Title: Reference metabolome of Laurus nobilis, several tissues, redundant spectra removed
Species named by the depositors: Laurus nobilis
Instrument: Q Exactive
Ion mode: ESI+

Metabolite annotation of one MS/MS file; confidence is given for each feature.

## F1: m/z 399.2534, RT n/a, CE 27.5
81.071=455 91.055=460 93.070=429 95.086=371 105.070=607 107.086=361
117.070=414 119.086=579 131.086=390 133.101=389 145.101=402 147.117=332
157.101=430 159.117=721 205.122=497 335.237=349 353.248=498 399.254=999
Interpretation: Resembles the [M+H-H2O]+ spectrum of Iloprost (CC#CCC(C)C(O)C=CC1C(O)CC2CC(=CCCCC(=O)O)CC21, m/z 343.2268); the precursor differs by +C3H4O. That gives C25H35O4+. The link is tentative.
Peak formulas, by exact mass: 81.071 = C6H9+; 91.055 = C7H7+; 93.070 = C7H9+; 95.086 = C7H11+; 105.070 = C8H9+; 107.086 = C8H11+; 117.070 = C9H9+; 119.086 = C9H11+; 131.086 = C10H11+; 133.101 = C10H13+; 145.101 = C11H13+; 147.117 = C11H15+; 157.101 = C12H13+; 159.117 = C12H15+; 205.122 = C13H17O2+; 399.254 = C25H35O4+ (precursor)

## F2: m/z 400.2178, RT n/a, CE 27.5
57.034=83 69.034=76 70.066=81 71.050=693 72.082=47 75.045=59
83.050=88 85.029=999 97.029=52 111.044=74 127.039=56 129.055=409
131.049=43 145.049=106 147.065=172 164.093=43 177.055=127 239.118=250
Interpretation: C16H34NO10+; most likely C16H30O10 as [M+NH4]+. No structure assigned. (p = 0.96).
Peak formulas, by exact mass: 57.034 = C3H5O+; 69.034 = C4H5O+; 71.050 = C4H7O+; 75.045 = C3H7O2+; 83.050 = C5H7O+; 85.029 = C4H5O2+; 97.029 = C5H5O2+; 111.044 = C6H7O2+; 127.039 = C6H7O3+; 129.055 = C6H9O3+; 131.049 = C9H7O+; 145.049 = C6H9O4+; 147.065 = C6H11O4+; 164.093 = C6H14NO4+; 177.055 = C10H9O3+
Ranked candidates for C16H30O10 [M+NH4]+: 8% CCCCOC1OC(COC2OC(C)C(O)C(O)C2O)C(O)C(O)C1O (in silico); 6% CC1OC(OCC2OC(OC(C)(C)C)C(O)C(O)C2O)C(O)C(O)C1O; 4% CCCCOC1OC(CO)C(O)C(O)C1OC1OC(C)C(O)C(O)C1O (in silico); 3% CCC(C)OC1OC(COC2OC(C)C(O)C(O)C2O)C(O)C(O)C1O (in silico); 79% not listed

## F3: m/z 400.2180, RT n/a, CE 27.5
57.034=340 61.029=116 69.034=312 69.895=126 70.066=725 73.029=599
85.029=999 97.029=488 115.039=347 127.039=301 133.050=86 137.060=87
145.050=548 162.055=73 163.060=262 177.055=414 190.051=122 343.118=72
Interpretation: Composition C16H34NO10+; not identified further. (p = 1.00).
Peak formulas, by exact mass: 57.034 = C3H5O+; 61.029 = C2H5O2+; 69.034 = C4H5O+; 73.029 = C3H5O2+; 85.029 = C4H5O2+; 97.029 = C5H5O2+; 115.039 = C5H7O3+; 127.039 = C6H7O3+; 133.050 = C5H9O4+; 137.060 = C8H9O2+; 145.050 = C6H9O4+; 162.055 = C9H8NO2+; 163.060 = C6H11O5+; 177.055 = C10H9O3+; 190.051 = C10H8NO3+

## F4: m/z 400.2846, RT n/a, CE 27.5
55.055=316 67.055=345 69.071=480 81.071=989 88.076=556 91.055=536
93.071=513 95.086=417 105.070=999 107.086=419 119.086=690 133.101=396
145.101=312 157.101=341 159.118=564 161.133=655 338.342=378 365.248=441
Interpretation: Composition C25H38NO3+; not identified further. (p = 0.99).
Peak formulas, by exact mass: 55.055 = C4H7+; 67.055 = C5H7+; 69.071 = C5H9+; 81.071 = C6H9+; 91.055 = C7H7+; 93.071 = C7H9+; 95.086 = C7H11+; 105.070 = C8H9+; 107.086 = C8H11+; 119.086 = C9H11+; 133.101 = C10H13+; 145.101 = C11H13+; 157.101 = C12H13+; 159.118 = C12H15+; 161.133 = C12H17+; 365.248 = C25H33O2+ (loss of H2O + NH3)

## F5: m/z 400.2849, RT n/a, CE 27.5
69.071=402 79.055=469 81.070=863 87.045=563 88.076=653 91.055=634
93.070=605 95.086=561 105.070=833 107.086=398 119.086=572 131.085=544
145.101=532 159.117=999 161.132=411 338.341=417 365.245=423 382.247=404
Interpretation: Composition C25H38NO3+; not identified further. (p = 0.99).
Peak formulas, by exact mass: 69.071 = C5H9+; 79.055 = C6H7+; 81.070 = C6H9+; 87.045 = C4H7O2+; 91.055 = C7H7+; 93.070 = C7H9+; 95.086 = C7H11+; 105.070 = C8H9+; 107.086 = C8H11+; 119.086 = C9H11+; 131.085 = C10H11+; 145.101 = C11H13+; 159.117 = C12H15+; 161.132 = C12H17+

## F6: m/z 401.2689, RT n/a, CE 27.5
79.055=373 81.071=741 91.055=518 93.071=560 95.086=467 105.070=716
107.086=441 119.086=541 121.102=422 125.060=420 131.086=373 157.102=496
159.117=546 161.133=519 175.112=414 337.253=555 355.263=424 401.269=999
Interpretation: Composition C25H37O4+; not identified further. (p = 1.00).
Peak formulas, by exact mass: 79.055 = C6H7+; 81.071 = C6H9+; 91.055 = C7H7+; 93.071 = C7H9+; 95.086 = C7H11+; 105.070 = C8H9+; 107.086 = C8H11+; 119.086 = C9H11+; 121.102 = C9H13+; 125.060 = C7H9O2+; 131.086 = C10H11+; 157.102 = C12H13+; 159.117 = C12H15+; 161.133 = C12H17+; 175.112 = C12H15O+; 337.253 = C24H33O+ (loss of CH2O2 + H2O); 401.269 = C25H37O4+ (precursor)

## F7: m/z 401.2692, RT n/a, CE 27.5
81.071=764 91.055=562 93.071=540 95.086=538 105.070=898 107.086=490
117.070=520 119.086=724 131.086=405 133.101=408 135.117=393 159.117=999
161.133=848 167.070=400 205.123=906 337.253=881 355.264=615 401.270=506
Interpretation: Composition C25H37O4+; not identified further. (p = 1.00).
Peak formulas, by exact mass: 81.071 = C6H9+; 91.055 = C7H7+; 93.071 = C7H9+; 95.086 = C7H11+; 105.070 = C8H9+; 107.086 = C8H11+; 117.070 = C9H9+; 119.086 = C9H11+; 131.086 = C10H11+; 133.101 = C10H13+; 135.117 = C10H15+; 159.117 = C12H15+; 161.133 = C12H17+; 167.070 = C9H11O3+; 205.123 = C13H17O2+; 337.253 = C24H33O+ (loss of CH2O2 + H2O); 355.264 = C24H35O2+ (loss of CH2O2); 401.270 = C25H37O4+ (precursor)

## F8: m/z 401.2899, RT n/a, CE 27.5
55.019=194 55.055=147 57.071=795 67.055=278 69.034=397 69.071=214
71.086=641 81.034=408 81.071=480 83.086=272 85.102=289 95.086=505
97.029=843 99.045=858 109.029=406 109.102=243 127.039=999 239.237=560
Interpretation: Composition C22H41O6+; not identified further. (p = 1.00).
Peak formulas, by exact mass: 55.019 = C3H3O+; 55.055 = C4H7+; 57.071 = C4H9+; 67.055 = C5H7+; 69.034 = C4H5O+; 69.071 = C5H9+; 71.086 = C5H11+; 81.034 = C5H5O+; 81.071 = C6H9+; 83.086 = C6H11+; 85.102 = C6H13+; 95.086 = C7H11+; 97.029 = C5H5O2+; 99.045 = C5H7O2+; 109.029 = C6H5O2+; 109.102 = C8H13+; 127.039 = C6H7O3+; 239.237 = C16H31O+
